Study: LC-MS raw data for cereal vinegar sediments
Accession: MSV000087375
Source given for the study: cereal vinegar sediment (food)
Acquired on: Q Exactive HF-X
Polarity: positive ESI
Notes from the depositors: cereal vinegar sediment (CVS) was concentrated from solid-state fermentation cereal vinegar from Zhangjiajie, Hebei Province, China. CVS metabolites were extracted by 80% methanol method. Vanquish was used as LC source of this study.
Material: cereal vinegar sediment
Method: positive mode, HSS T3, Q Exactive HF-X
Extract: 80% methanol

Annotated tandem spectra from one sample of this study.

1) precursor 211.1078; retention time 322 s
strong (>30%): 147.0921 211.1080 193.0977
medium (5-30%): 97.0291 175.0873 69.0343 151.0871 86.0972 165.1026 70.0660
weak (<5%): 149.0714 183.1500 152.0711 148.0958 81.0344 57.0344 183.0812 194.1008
Assigned ions: 193.0977 C10H13N2O2+, 147.0921 C9H11N2+, 97.0291 C5H5O2+. Ion formula C10H15N2O3+; adduct and structure open. Estimated probability 1.00.

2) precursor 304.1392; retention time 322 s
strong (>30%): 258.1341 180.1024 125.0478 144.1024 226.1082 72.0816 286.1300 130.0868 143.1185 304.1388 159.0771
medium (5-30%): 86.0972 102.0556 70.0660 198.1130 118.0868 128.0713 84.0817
Fragments: 258.1341 C12H20NO5+, 180.1024 C10H14NO2+. Ion formula C13H22NO7+; adduct and structure open. Estimated probability 0.99.

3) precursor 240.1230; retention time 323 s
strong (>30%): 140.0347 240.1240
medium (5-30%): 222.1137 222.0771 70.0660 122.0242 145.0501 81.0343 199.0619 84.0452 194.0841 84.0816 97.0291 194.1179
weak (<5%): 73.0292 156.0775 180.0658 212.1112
Ion formula C12H18NO4+; adduct and structure open. Estimated probability 1.00.

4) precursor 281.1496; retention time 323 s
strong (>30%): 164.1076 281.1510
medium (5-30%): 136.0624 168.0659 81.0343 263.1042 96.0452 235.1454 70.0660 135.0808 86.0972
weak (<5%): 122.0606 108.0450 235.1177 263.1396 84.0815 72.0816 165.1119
Main product ions: 168.0659 C8H10NO3+, 164.1076 C10H14NO+, 81.0343 C5H5O+. Ion formula C14H21N2O4+; adduct and structure open. Estimated probability 0.98.

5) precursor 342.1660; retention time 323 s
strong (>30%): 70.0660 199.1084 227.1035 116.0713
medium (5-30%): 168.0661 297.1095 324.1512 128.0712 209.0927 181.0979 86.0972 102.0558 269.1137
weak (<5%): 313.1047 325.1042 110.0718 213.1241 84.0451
Assigned ions: 227.1035 C10H15N2O4+, 199.1084 C9H15N2O3+, 116.0713 C5H10NO2+, 70.0660 C4H8N+. Ion formula C15H24N3O6+; adduct and structure open. Estimated probability 1.00.

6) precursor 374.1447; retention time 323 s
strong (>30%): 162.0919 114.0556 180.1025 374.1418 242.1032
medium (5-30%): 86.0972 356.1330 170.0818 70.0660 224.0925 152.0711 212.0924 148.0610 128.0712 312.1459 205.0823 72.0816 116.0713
Peaks explained: 162.0919 C10H12NO+, 114.0556 C5H8NO2+. Ion C16H24NO9+, likely [M+H]+ of C16H23NO9; structure open. Estimated probability 0.84.

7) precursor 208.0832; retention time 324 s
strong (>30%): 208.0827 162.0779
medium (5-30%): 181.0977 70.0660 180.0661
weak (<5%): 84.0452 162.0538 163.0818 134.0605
Main product ions: 162.0779 C7H8N5+, 84.0452 C4H6NO+, 70.0660 C4H8N+. Level 4: C8H9N5O2 | [M+H]+.

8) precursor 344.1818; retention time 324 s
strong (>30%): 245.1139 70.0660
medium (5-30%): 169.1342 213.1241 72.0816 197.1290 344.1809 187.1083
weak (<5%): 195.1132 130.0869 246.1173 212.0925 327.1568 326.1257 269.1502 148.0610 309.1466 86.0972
Fragments: 245.1139 C10H17N2O5+, 213.1241 C10H17N2O3+, 197.1290 C10H17N2O2+, 169.1342 C9H17N2O+, 72.0816 C4H10N+, 70.0660 C4H8N+. Ion formula C15H26N3O6+; adduct and structure open. Estimated probability 1.00.

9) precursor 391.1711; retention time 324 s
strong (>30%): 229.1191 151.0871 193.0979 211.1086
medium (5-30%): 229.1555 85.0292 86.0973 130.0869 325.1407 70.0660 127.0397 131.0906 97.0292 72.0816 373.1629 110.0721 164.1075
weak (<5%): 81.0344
Fragments: 229.1191 C10H17N2O4+, 151.0871 C8H11N2O+. Ion C16H27N2O9+, likely [M+H]+ of C16H26N2O9; structure open. Estimated probability 0.97.

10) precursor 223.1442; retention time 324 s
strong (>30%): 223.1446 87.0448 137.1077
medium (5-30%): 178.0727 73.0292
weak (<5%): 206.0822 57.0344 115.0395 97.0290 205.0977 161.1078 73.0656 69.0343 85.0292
Peaks explained: 137.1077 C8H13N2+, 87.0448 C4H7O2+. Ion formula C12H19N2O2+; adduct and structure open. Estimated probability 0.97.

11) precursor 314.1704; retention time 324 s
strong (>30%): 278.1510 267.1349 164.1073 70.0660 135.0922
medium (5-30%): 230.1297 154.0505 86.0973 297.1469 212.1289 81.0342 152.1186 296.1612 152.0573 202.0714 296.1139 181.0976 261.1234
Peaks explained: 278.1510 C14H20N3O3+, 267.1349 C13H19N2O4+, 164.1073 C10H14NO+. Ion formula probably C14H24N3O5+. Estimated probability 0.81.

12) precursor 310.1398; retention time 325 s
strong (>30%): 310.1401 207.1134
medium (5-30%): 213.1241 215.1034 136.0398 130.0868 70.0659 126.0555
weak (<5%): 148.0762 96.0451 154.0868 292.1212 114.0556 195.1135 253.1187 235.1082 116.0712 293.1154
Main product ions: 215.1034 C9H15N2O4+, 213.1241 C10H17N2O3+, 207.1134 C11H15N2O2+. Ion formula C14H20N3O5+; adduct and structure open. Estimated probability 0.94.

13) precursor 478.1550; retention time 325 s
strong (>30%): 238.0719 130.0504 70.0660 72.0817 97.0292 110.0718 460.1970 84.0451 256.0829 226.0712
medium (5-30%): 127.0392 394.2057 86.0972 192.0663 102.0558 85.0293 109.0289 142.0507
Fragment formulas: 238.0719 C11H12NO5+, 130.0504 C5H8NO3+. Ion formula probably C19H28NO13+. Estimated probability 0.52.

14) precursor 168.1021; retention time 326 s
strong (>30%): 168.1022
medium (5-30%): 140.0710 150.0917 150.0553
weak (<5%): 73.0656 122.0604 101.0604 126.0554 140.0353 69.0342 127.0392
Main product ions: 150.0917 C9H12NO+, 140.0710 C7H10NO2+, 126.0554 C6H8NO2+, 122.0604 C7H8NO+, 101.0604 C5H9O2+, 73.0656 C4H9O+. Ion formula C9H14NO2+; adduct and structure open. Estimated probability 0.97.
Chance of each structure for C9H13NO2 [M+H]+: 4-(3-hydroxypropylamino)phenol, OCCCNc1ccc(O)cc1, p=24%; pyrithyldione, CCC1(CC)C(=O)C=CN=C1O, p=13%; not listed, p=63%

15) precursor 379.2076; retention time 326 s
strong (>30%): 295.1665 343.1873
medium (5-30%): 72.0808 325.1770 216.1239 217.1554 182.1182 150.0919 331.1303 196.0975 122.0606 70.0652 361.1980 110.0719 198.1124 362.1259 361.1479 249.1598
Fragment formulas: 343.1873 C16H27N2O6+, 325.1770 C16H25N2O5+, 295.1665 C15H23N2O4+, 217.1554 C10H21N2O3+, 216.1239 C10H18NO4+, 72.0808 C4H10N+. Ion C16H31N2O8+, likely [M+H]+ of C16H30N2O8; structure open. Estimated probability 0.90.

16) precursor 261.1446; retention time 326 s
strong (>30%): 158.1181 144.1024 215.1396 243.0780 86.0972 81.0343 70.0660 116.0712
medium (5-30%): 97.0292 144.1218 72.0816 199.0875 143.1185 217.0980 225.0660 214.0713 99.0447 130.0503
Assigned ions: 215.1396 C10H19N2O3+, 158.1181 C8H16NO2+, 144.1024 C7H14NO2+, 86.0972 C5H12N+, 81.0343 C5H5O+, 70.0660 C4H8N+. Ion C11H21N2O5+, likely [M+H]+ of C11H20N2O5; structure open. Likely class: Carboxylic acids and derivatives. Estimated probability 0.95.

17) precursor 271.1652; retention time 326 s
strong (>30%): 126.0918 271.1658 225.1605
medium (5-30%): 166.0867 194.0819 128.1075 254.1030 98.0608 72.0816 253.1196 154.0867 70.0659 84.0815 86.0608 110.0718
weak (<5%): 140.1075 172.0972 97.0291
Main product ions: 225.1605 C12H21N2O2+, 126.0918 C7H12NO+. Ion formula C13H23N2O4+; adduct and structure open. Likely class: Carboxylic acids and derivatives. Estimated probability 0.97.

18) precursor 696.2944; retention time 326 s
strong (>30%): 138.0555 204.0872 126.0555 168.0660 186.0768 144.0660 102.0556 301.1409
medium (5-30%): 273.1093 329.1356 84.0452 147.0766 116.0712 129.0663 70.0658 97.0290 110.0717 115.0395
Assigned ions: 204.0872 C8H14NO5+, 138.0555 C7H8NO2+. Ion formula C27H46N5O16+; adduct and structure open. Likely class: Saccharolipids. Estimated probability 1.00.

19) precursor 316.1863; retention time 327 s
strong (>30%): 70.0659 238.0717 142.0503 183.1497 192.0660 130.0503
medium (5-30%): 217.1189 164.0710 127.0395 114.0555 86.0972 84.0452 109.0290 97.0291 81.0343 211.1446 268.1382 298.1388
Ion formula C14H26N3O5+; adduct and structure open. This ion alone may not settle the call. Estimated probability 0.96.

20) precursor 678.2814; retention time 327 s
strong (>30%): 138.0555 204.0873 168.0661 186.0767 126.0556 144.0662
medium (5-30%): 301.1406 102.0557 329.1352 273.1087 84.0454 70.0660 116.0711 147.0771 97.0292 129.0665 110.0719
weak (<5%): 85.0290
Main product ions: 204.0873 C8H14NO5+, 138.0555 C7H8NO2+. Ion formula C27H44N5O15+; adduct and structure open. Estimated probability 1.00.

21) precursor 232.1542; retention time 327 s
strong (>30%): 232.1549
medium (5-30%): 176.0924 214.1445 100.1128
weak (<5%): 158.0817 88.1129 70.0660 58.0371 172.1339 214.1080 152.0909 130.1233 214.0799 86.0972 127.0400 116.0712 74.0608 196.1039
Assigned ions: 214.1445 C11H20NO3+, 176.0924 C7H14NO4+, 158.0817 C7H12NO3+, 100.1128 C6H14N+, 88.1129 C5H14N+, 70.0660 C4H8N+. Ion formula C11H22NO4+; adduct and structure open. Estimated probability 0.99.

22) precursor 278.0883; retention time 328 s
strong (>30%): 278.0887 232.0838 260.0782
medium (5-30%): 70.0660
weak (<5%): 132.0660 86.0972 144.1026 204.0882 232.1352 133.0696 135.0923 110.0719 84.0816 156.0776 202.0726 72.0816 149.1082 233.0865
Fragments: 260.0782 C11H10N5O3+, 232.0838 C10H10N5O2+, 204.0882 C9H10N5O+, 70.0660 C4H8N+. C11H12N5O4+ fits the precursor and fragments; [M+H]+ of C11H11N5O4. Structure not assigned.

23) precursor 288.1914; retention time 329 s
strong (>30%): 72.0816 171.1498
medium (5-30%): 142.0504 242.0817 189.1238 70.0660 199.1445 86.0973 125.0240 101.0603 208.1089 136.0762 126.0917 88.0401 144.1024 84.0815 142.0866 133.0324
Peaks explained: 171.1498 C9H19N2O+, 72.0816 C4H10N+. Ion C13H26N3O4+, likely [M+H]+ of C13H25N3O4; structure open. Estimated probability 0.99.

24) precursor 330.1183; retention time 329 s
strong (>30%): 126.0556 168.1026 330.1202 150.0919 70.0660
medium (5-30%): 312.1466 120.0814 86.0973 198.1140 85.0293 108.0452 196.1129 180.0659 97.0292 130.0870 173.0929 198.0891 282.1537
Main product ions: 168.1026 C9H14NO2+, 150.0919 C9H12NO+, 126.0556 C6H8NO2+. Ion C14H20NO8+, likely [M+H]+ of C14H19NO8; structure open. Estimated probability 0.92.

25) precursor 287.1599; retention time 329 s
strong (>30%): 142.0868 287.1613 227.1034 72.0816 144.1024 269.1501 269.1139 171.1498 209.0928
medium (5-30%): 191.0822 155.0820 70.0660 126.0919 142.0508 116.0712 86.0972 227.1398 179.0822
Ion C13H23N2O5+, likely [M+H]+ of C13H22N2O5; structure open. Estimated probability 0.82.
Chance of each structure for C13H22N2O5 [M+H]+: CC(C)(C)OC(=O)NC1CCCCN(CC(=O)O)C1=O, p=15%; not listed, p=85%

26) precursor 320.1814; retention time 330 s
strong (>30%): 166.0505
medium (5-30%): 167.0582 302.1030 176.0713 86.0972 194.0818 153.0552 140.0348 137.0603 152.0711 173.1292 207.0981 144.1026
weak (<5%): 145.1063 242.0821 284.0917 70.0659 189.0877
Ion formula C13H26N3O6+; adduct and structure open. This ion alone may not settle the call. Estimated probability 0.93.

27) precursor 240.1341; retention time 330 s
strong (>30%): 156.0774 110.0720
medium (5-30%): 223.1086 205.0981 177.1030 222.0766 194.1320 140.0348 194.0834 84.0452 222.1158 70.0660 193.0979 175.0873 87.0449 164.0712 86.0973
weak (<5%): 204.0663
Main product ions: 223.1086 C11H15N2O3+, 156.0774 C6H10N3O2+, 110.0720 C5H8N3+. Ion C11H18N3O3+, likely [M+H]+ of C11H17N3O3; structure open. Estimated probability 0.98.

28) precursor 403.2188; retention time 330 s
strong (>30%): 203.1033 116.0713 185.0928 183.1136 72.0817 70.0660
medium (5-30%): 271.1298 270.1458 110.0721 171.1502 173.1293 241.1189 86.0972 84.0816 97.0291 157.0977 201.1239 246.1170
Fragments: 203.1033 C8H15N2O4+, 185.0928 C8H13N2O3+, 116.0713 C5H10NO2+. Ion C17H31N4O7+, likely [M+H]+ of C17H30N4O7; structure open. Estimated probability 1.00.

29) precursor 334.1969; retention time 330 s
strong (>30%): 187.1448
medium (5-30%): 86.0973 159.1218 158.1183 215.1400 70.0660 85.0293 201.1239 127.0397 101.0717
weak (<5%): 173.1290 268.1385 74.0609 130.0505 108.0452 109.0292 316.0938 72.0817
Fragments: 215.1400 C10H19N2O3+, 187.1448 C9H19N2O2+, 158.1183 C8H16NO2+, 86.0973 C5H12N+. Ion C14H28N3O6+, likely [M+H]+ of C14H27N3O6; structure open. Estimated probability 1.00.
